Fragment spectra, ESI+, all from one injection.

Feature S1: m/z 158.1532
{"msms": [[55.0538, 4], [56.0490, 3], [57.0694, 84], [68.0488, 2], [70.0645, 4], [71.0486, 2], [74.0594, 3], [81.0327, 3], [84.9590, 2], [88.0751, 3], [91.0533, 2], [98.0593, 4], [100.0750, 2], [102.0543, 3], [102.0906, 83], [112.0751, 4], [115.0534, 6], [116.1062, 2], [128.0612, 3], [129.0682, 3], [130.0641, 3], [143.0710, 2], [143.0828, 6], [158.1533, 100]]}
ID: Likely formula C9H19NO ([M+H]+, ion C9H20NO+). Elutes at 755 s.
Fragment ions: 158.1533 = C9H20NO+ (precursor); 102.0906 = C5H12NO+; 70.0645 = C4H8N+; 57.0694 = C4H9+; 55.0538 = C4H7+

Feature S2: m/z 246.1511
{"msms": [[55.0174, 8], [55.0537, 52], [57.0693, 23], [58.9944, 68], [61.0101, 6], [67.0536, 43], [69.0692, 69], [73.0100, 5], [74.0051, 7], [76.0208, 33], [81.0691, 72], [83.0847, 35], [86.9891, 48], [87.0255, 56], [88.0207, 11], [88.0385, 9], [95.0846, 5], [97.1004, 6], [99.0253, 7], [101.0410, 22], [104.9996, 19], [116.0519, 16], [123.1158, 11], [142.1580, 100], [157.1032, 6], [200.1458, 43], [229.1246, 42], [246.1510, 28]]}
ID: The ion is C12H24NO2S+. Likely class: Carboxylic acids and derivatives. Elutes at 756 s.
Fragment ions: 246.1510 = C12H24NO2S+ (precursor); 229.1246 = C12H21O2S+; 200.1458 = C11H22NS+; 157.1032 = C9H17S+; 142.1580 = C9H20N+; 123.1158 = C9H15+; 116.0519 = C5H10NS+; 104.9996 = C3H5O2S+; 101.0410 = C5H9S+; 99.0253 = C5H7S+; 97.1004 = C7H13+; 95.0846 = C7H11+; 88.0385 = C3H6NO2+; 88.0207 = C3H6NS+; 87.0255 = C4H7S+; 86.9891 = C3H3OS+; 83.0847 = C6H11+; 81.0691 = C6H9+; 76.0208 = C2H6NS+; 74.0051 = C2H4NS+; 73.0100 = C3H5S+; 69.0692 = C5H9+; 67.0536 = C5H7+; 61.0101 = C2H5S+; 58.9944 = C2H3S+; 57.0693 = C4H9+; 55.0537 = C4H7+; 55.0174 = C3H3O+

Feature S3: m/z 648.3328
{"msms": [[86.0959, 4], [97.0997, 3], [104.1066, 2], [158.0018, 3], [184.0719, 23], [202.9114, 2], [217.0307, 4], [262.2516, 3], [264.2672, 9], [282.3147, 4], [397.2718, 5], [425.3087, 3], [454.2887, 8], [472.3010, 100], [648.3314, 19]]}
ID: Likely formula C32H51NO11 ([M+Na]+, ion C32H51NNaO11+). Likely class: Steroids and steroid derivatives. Elutes at 756 s.
Fragment ions: 648.3314 = C32H51NNaO11+ (precursor); 454.2887 = C26H41NNaO4+; 397.2718 = C26H37O3+; 264.2672 = C18H34N+; 184.0719 = C10H11NNaO+; 86.0959 = C5H12N+
Candidates for C32H51NO11 [M+Na]+, with the chance of each: CC(CCC(=O)NCC(=O)O)C1CCC2C3CCC4CC(OC5OC(C(=O)O)C(O)C(O)C5O)CCC4(C)C3CC(O)C12C (in silico) 9%; Glycochenodeoxycholic acid 3-glucuronide, CC(CCC(=O)NCC(=O)O)C1CCC2C3C(O)CC4CC(OC5OC(C(=O)O)C(O)C(O)C5O)CCC4(C)C3CCC12C 7%; other 84%

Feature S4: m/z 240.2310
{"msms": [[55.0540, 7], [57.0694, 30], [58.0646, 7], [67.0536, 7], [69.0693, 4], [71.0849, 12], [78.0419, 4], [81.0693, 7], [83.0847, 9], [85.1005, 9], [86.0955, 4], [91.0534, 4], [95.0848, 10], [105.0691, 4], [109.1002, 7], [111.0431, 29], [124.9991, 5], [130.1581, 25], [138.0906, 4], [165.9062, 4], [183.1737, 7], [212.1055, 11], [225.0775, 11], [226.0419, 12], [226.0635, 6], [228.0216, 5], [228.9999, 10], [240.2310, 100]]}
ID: The ion is C15H30NO+. Possibly formed in the source. Elutes at 757 s.
Fragment ions: 240.2310 = C15H30NO+ (precursor); 183.1737 = C12H23O+; 130.1581 = C8H20N+; 109.1002 = C8H13+; 105.0691 = C8H9+; 95.0848 = C7H11+; 91.0534 = C7H7+; 86.0955 = C5H12N+; 85.1005 = C6H13+; 83.0847 = C6H11+; 81.0693 = C6H9+; 71.0849 = C5H11+; 69.0693 = C5H9+; 67.0536 = C5H7+; 58.0646 = C3H8N+; 57.0694 = C4H9+; 55.0540 = C4H7+

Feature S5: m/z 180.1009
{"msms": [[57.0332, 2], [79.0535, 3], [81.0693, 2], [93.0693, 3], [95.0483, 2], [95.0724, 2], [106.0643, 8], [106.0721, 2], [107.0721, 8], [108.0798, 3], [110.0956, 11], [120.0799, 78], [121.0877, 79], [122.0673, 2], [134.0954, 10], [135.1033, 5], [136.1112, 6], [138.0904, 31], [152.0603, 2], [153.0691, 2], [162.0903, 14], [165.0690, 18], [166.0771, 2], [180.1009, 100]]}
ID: The ion is C10H14NO2+. Likely class: Pyridines and derivatives. Elutes at 757 s.
Fragment ions: 180.1009 = C10H14NO2+ (precursor); 162.0903 = C10H12NO+; 138.0904 = C8H12NO+; 136.1112 = C9H14N+; 134.0954 = C9H12N+; 121.0877 = C8H11N+•; 120.0799 = C8H10N+; 110.0956 = C7H12N+; 106.0643 = C7H8N+

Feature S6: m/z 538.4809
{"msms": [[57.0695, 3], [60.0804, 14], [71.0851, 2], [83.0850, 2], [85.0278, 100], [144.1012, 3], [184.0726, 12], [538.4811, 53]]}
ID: [M+H]+ of CAR 26:1, C33H63NO4 (rule-based lipid annotation). Elutes at 757 s.
Fragment ions: 538.4811 = C33H64NO4+ (precursor); 184.0726 = C9H12O4+•; 85.0278 = C4H5O2+; 60.0804 = C3H10N+

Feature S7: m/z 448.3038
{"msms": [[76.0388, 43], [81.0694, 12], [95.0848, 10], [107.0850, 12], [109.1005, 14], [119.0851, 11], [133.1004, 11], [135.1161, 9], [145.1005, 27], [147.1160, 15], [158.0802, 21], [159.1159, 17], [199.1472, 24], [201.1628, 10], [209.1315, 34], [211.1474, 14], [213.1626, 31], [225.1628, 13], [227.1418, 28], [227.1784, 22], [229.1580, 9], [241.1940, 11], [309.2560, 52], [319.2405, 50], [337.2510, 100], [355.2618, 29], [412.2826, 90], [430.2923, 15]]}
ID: Putatively glycocholic acid (C26H43NO6, [M+H-H2O]+): CC(CCC(=O)NCC(=O)O)C1CCC2C3C(O)CC4CC(O)CCC4(C)C3CC(O)C12C. Compound class: Lipids and lipid-like molecules / Steroids and steroid derivatives. Elutes at 758 s.
Fragment ions: 430.2923 = C26H40NO4+; 412.2826 = C26H38NO3+; 337.2510 = C24H33O+; 319.2405 = C24H31+; 309.2560 = C23H33+; 241.1940 = C18H25+; 227.1784 = C17H23+; 227.1418 = C16H19O+; 225.1628 = C17H21+; 213.1626 = C16H21+; 211.1474 = C16H19+; 209.1315 = C16H17+; 201.1628 = C15H21+; 199.1472 = C15H19+; 159.1159 = C12H15+; 158.0802 = C7H12NO3+; 145.1005 = C11H13+; 135.1161 = C10H15+; 133.1004 = C10H13+; 119.0851 = C9H11+; 109.1005 = C8H13+; 107.0850 = C8H11+; 95.0848 = C7H11+; 81.0694 = C6H9+; 76.0388 = C2H6NO2+

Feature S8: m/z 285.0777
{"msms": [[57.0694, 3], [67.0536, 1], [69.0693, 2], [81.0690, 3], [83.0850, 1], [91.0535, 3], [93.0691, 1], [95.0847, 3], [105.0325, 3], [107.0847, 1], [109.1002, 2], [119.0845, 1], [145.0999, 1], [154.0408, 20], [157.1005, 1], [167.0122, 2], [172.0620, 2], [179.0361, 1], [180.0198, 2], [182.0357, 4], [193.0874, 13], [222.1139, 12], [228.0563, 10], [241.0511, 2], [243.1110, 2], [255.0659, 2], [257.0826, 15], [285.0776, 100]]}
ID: Likely formula C16H13ClN2O ([M+H]+, ion C16H14ClN2O+). Likely class: Benzodiazepines. Elutes at 758 s.
Fragment ions: 285.0776 = C16H14ClN2O+ (precursor); 257.0826 = C15H14ClN2+; 255.0659 = C15H12ClN2+; 241.0511 = C14H10ClN2+; 228.0563 = C14H11ClN+; 222.1139 = C15H14N2+•; 193.0874 = C14H11N+•; 182.0357 = C9H9ClNO+; 180.0198 = C9H7ClNO+; 179.0361 = C9H8ClN2+; 172.0620 = C10H8N2O+•; 157.1005 = C12H13+; 154.0408 = C8H9ClN+; 119.0845 = C9H11+; 107.0847 = C8H11+; 105.0325 = C7H5O+; 93.0691 = C7H9+; 91.0535 = C7H7+; 81.0690 = C6H9+; 69.0693 = C5H9+; 67.0536 = C5H7+; 57.0694 = C4H9+

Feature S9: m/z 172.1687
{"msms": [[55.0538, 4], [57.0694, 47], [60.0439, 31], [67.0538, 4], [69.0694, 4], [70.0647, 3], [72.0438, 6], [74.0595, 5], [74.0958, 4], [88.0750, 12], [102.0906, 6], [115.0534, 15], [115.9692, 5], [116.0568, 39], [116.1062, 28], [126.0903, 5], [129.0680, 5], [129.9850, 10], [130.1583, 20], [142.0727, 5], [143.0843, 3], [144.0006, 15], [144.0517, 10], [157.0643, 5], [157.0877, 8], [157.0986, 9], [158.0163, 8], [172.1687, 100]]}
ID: Likely formula C10H21NO ([M+H]+, ion C10H22NO+). Likely class: Carboxylic acids and derivatives. Elutes at 758 s.
Fragment ions: 172.1687 = C10H22NO+ (precursor); 130.1583 = C8H20N+; 116.1062 = C6H14NO+; 102.0906 = C5H12NO+; 88.0750 = C4H10NO+; 74.0958 = C4H12N+; 74.0595 = C3H8NO+; 72.0438 = C3H6NO+; 70.0647 = C4H8N+; 69.0694 = C5H9+; 67.0538 = C5H7+; 60.0439 = C2H6NO+; 57.0694 = C4H9+; 55.0538 = C4H7+
Candidates for C10H21NO [M+H]+, with the chance of each: N,N-Dibutylacetamide, CCCCN(CCCC)C(C)=O 27%; CCC(C)CCCCNC(C)=O (in silico) 3%; other 70%

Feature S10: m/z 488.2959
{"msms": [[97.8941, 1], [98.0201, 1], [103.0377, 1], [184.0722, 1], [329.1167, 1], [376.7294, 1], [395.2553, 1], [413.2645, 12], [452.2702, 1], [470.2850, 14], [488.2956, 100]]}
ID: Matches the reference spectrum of glycocholic acid. Formula C26H43NO6, ion [M+Na]+, structure CC(CCC(=O)NCC(=O)O)C1CCC2C3C(O)CC4CC(O)CCC4(C)C3CC(O)C12C. (Lipids and lipid-like molecules / Steroids and steroid derivatives). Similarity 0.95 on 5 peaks. Elutes at 758 s.
Fragment ions: 488.2956 = C26H43NNaO6+ (precursor); 470.2850 = C26H41NNaO5+; 395.2553 = C26H35O3+; 98.0201 = C2H5NNaO2+

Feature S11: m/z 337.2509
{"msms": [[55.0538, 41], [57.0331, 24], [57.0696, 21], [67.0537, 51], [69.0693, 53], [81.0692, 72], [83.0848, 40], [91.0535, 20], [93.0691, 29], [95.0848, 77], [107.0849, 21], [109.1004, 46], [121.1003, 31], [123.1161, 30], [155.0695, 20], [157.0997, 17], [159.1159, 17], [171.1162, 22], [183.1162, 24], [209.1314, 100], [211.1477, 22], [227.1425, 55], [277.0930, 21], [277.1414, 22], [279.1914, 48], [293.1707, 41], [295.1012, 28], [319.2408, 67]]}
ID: The ion is C24H33O+. Elutes at 759 s.
Fragment ions: 209.1314 = C16H17+; 183.1162 = C14H15+; 171.1162 = C13H15+; 159.1159 = C12H15+; 157.0997 = C12H13+; 123.1161 = C9H15+; 121.1003 = C9H13+; 109.1004 = C8H13+; 107.0849 = C8H11+; 95.0848 = C7H11+; 93.0691 = C7H9+; 91.0535 = C7H7+; 83.0848 = C6H11+; 81.0692 = C6H9+; 69.0693 = C5H9+; 67.0537 = C5H7+; 57.0696 = C4H9+; 57.0331 = C3H5O+; 55.0538 = C4H7+

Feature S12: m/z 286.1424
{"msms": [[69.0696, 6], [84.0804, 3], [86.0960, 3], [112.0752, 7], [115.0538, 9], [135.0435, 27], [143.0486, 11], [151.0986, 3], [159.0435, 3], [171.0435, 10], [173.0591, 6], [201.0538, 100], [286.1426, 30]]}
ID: Neutral formula C17H19NO3 ([M+H]+); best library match Piperine, SMILES O=C(C=CC=Cc1ccc2c(c1)OCO2)N1CCCCC1. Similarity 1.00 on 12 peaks. Elutes at 759 s.
Fragment ions: 286.1426 = C17H20NO3+ (precursor); 201.0538 = C12H9O3+; 173.0591 = C11H9O2+; 171.0435 = C11H7O2+; 159.0435 = C10H7O2+; 143.0486 = C10H7O+; 135.0435 = C8H7O2+; 115.0538 = C9H7+; 112.0752 = C6H10NO+; 86.0960 = C5H12N+; 84.0804 = C5H10N+ tetrahydropyridinium (piperidine type); 69.0696 = C5H9+

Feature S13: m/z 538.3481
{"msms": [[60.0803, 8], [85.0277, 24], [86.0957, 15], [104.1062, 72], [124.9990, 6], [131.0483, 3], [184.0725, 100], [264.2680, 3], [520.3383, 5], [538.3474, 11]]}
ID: Lipid LPC 18:1;O (C26H52NO8P, [M+H]+); chains and positions are not fixed. Elutes at 760 s.
Fragment ions: 538.3474 = C26H53NO8P+ (precursor); 184.0725 = C5H15NO4P+; 124.9990 = C2H6O4P+; 104.1062 = C5H14NO+; 86.0957 = C5H12N+; 85.0277 = C4H5O2+; 60.0803 = C3H10N+

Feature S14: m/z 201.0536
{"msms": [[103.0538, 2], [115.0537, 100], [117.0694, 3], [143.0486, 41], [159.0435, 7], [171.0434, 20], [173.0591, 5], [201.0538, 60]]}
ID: The ion is C12H9O3+. Likely class: Benzodioxoles. Elutes at 760 s.
Fragment ions: 201.0538 = C12H9O3+ (precursor); 173.0591 = C11H9O2+; 171.0434 = C11H7O2+; 159.0435 = C10H7O2+; 143.0486 = C10H7O+; 115.0537 = C9H7+

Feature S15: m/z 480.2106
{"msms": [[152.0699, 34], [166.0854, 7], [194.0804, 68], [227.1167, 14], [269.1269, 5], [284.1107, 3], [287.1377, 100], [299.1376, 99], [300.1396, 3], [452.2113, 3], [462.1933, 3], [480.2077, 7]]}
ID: Likely formula C26H29N3O6 ([M+H]+, ion C26H30N3O6+). Likely class: Tetrapyrroles and derivatives. Elutes at 760 s.
Fragment ions: 480.2077 = C26H30N3O6+ (precursor); 299.1376 = C17H19N2O3+; 287.1377 = C16H19N2O3+; 269.1269 = C16H17N2O2+; 227.1167 = C14H15N2O+; 194.0804 = C10H12NO3+; 166.0854 = C9H12NO2+; 152.0699 = C8H10NO2+
Candidates for C26H29N3O6 [M+H]+, with the chance of each: C=CC1=C(C)C(=Cc2[nH]c(Cc3[nH]c(C=O)c(C)c3CCC(=O)O)c(CCC(=O)O)c2C)NC1=O 22%; C=CC1=C(C)C(=O)NC1=Cc1[nH]c(Cc2[nH]c(C=O)c(C)c2CCC(=O)O)c(CCC(=O)O)c1C 18%; other 60%

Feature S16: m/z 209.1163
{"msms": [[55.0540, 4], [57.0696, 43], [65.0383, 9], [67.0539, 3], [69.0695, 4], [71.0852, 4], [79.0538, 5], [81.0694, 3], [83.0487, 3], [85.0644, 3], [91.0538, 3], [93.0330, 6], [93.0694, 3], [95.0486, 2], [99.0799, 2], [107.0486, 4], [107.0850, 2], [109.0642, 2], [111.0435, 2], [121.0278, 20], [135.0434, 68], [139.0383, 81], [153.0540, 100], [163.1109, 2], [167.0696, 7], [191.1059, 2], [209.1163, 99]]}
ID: The ion is C12H17O3+. Elutes at 760 s.
Fragment ions: 209.1163 = C12H17O3+ (precursor); 167.0696 = C9H11O3+; 153.0540 = C8H9O3+; 139.0383 = C7H7O3+; 135.0434 = C8H7O2+; 121.0278 = C7H5O2+; 93.0330 = C6H5O+; 79.0538 = C6H7+; 71.0852 = C5H11+; 65.0383 = C5H5+; 57.0696 = C4H9+; 55.0540 = C4H7+

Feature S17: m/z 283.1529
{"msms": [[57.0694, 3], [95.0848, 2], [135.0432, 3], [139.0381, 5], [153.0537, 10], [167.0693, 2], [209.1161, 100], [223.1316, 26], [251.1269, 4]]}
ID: Likely formula C15H22O5 ([M+H]+, ion C15H23O5+). Elutes at 761 s.
Fragment ions: 223.1316 = C13H19O3+; 209.1161 = C12H17O3+; 153.0537 = C8H9O3+; 139.0381 = C7H7O3+
Candidates for C15H22O5 [M+H]+, with the chance of each: CCCCCc1cc(C(=O)OC)c(CCC(=O)OC)o1 18%; other 82%

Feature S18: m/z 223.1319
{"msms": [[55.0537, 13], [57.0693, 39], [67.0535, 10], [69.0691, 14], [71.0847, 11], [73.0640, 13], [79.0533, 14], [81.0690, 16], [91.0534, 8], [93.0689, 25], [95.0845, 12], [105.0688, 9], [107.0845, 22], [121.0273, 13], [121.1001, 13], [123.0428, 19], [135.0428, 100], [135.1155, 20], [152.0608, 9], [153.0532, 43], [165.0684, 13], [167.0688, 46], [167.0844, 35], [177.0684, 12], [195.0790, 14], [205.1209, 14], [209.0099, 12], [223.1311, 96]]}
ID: The ion is C13H19O3+. May be an in-source fragment of S17. Elutes at 761 s.
Fragment ions: 223.1311 = C13H19O3+ (precursor); 205.1209 = C13H17O2+; 167.0688 = C9H11O3+; 153.0532 = C8H9O3+; 135.1155 = C10H15+; 135.0428 = C8H7O2+; 123.0428 = C7H7O2+; 121.1001 = C9H13+; 121.0273 = C7H5O2+; 107.0845 = C8H11+; 105.0688 = C8H9+; 95.0845 = C7H11+; 93.0689 = C7H9+; 91.0534 = C7H7+; 81.0690 = C6H9+; 79.0533 = C6H7+; 73.0640 = C4H9O+; 71.0847 = C5H11+; 69.0691 = C5H9+; 67.0535 = C5H7+; 57.0693 = C4H9+; 55.0537 = C4H7+

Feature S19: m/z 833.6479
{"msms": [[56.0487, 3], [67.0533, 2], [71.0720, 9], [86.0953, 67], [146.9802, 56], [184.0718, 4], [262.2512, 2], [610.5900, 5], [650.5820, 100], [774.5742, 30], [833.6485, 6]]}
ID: Likely formula C47H91N2O6P ([M+Na]+, ion C47H91N2NaO6P+). Likely class: Sphingolipids. Elutes at 762 s.
Fragment ions: 833.6485 = C47H91N2NaO6P+ (precursor); 146.9802 = C2H5NaO4P+; 86.0953 = C5H12N+

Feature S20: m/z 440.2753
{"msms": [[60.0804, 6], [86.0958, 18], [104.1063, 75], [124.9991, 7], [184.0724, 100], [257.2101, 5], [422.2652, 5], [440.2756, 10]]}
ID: Level 3: LPC 12:0 | C20H42NO7P | [M+H]+. Elutes at 763 s.
Fragment ions: 440.2756 = C20H43NO7P+ (precursor); 257.2101 = C15H29O3+; 184.0724 = C5H15NO4P+; 124.9991 = C2H6O4P+; 104.1063 = C5H14NO+; 86.0958 = C5H12N+; 60.0804 = C3H10N+

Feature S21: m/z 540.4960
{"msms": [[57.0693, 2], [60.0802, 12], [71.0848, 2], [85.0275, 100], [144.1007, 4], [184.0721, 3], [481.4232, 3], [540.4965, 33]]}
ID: Lipid: CAR 26:0 (C33H65NO4, [M+H]+). Elutes at 765 s.
Fragment ions: 540.4965 = C33H66NO4+ (precursor); 85.0275 = C4H5O2+; 60.0802 = C3H10N+

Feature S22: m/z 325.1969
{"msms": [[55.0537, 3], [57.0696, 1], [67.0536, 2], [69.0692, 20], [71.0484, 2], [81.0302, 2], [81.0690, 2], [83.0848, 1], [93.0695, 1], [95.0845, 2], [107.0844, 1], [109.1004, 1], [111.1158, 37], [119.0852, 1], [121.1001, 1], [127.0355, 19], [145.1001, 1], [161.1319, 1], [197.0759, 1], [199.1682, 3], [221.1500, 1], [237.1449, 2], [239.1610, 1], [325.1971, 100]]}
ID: Likely formula C16H30O5 ([M+Na]+, ion C16H30NaO5+). Elutes at 765 s.
Fragment ions: 325.1971 = C16H30NaO5+ (precursor); 237.1449 = C12H22NaO3+; 199.1682 = C12H23O2+; 127.0355 = C4H8NaO3+; 111.1158 = C8H15+; 95.0845 = C7H11+; 81.0690 = C6H9+; 81.0302 = C3H6NaO+; 71.0484 = C4H7O+; 69.0692 = C5H9+; 67.0536 = C5H7+; 55.0537 = C4H7+

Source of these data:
Organism or sample type: Homo sapiens
Mass spectrometer: Orbitrap Fusion Lumos
Run details: extract: cold ethanol protein precipitation; material: plasma (NIST SRM 1950); method: C18 HSS T3, positive mode
Data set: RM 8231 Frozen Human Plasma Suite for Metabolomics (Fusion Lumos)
